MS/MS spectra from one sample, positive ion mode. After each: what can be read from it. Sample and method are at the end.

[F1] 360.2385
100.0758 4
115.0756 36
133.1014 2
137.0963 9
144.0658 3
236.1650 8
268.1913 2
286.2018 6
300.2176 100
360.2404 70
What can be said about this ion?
C18H34NO6+; most likely C18H33NO6 as [M+H]+. No structure assigned. Confidence 0.80. Eluted at 6.1 min.
Assigned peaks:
360.2404 C18H34NO6+ precursor
300.2176 C16H30NO4+ (loss of C2H4O2)
286.2018 C15H28NO4+ (loss of C3H6O2)
137.0963 C9H13O+
115.0756 C6H11O2+

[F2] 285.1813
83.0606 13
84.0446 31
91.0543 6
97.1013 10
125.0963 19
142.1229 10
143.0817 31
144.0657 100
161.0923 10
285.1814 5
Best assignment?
C14H25N2O4+; most likely C14H24N2O4 as [M+H]+. No structure assigned. Confidence 0.82. Eluted at 6.1 min.
Candidates, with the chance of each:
0.15 CCCCCC=CC(=O)NC(CCC(N)=O)C(=O)OC as [M+H]+ (in silico)
0.05 CCCCCC(O)CC(=O)NC(CCC(N)=O)C(=O)OC as [M+H-H2O]+ (in silico)
0.80 not listed
Assigned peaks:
285.1814 C14H25N2O4+ precursor
161.0923 C6H13N2O3+
144.0657 C6H10NO3+
143.0817 C6H11N2O2+
142.1229 C8H16NO+
125.0963 C8H13O+
97.1013 C7H13+
91.0543 C7H7+
84.0446 C4H6NO+
83.0606 C4H7N2+

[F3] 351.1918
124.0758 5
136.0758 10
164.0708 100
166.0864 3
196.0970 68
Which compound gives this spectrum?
Tentative composition C18H27N2O5+. Confidence 0.75. Eluted at 6.1 min.
Assigned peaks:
196.0970 C10H14NO3+
164.0708 C9H10NO2+
136.0758 C8H10NO+
124.0758 C7H10NO+

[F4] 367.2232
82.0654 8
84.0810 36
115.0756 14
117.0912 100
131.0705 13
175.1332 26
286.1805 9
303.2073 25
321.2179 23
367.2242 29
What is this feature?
Tentative composition C19H31N2O5+. Confidence 0.79. Eluted at 6.1 min.
Assigned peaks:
367.2242 C19H31N2O5+ precursor
321.2179 C18H29N2O3+ (loss of CH2O2)
303.2073 C18H27N2O2+ (loss of CH2O2 + H2O)
286.1805 C18H24NO2+ (loss of CH7NO3)
175.1332 C9H19O3+
131.0705 C6H11O3+
117.0912 C6H13O2+
115.0756 C6H11O2+
84.0810 C5H10N+
82.0654 C5H8N+

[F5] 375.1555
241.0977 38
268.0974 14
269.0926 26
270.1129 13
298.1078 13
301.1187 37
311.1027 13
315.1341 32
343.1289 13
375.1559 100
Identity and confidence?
C19H23N2O6+; most likely C19H22N2O6 as [M+H]+. No structure assigned. Confidence 0.92. Eluted at 6.2 min.
Assigned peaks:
375.1559 C19H23N2O6+ precursor
343.1289 C18H19N2O5+ (loss of CH4O)
315.1341 C17H19N2O4+ (loss of C2H4O2)
311.1027 C17H15N2O4+ (loss of C2H8O2)
301.1187 C16H17N2O4+ (loss of C3H6O2)
298.1078 C17H16NO4+ (loss of C2H7NO2)
270.1129 C16H16NO3+
269.0926 C15H13N2O3+
268.0974 C16H14NO3+
241.0977 C14H13N2O2+

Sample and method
Source given for the study: environmental samples
MS platform: Q Exactive
Study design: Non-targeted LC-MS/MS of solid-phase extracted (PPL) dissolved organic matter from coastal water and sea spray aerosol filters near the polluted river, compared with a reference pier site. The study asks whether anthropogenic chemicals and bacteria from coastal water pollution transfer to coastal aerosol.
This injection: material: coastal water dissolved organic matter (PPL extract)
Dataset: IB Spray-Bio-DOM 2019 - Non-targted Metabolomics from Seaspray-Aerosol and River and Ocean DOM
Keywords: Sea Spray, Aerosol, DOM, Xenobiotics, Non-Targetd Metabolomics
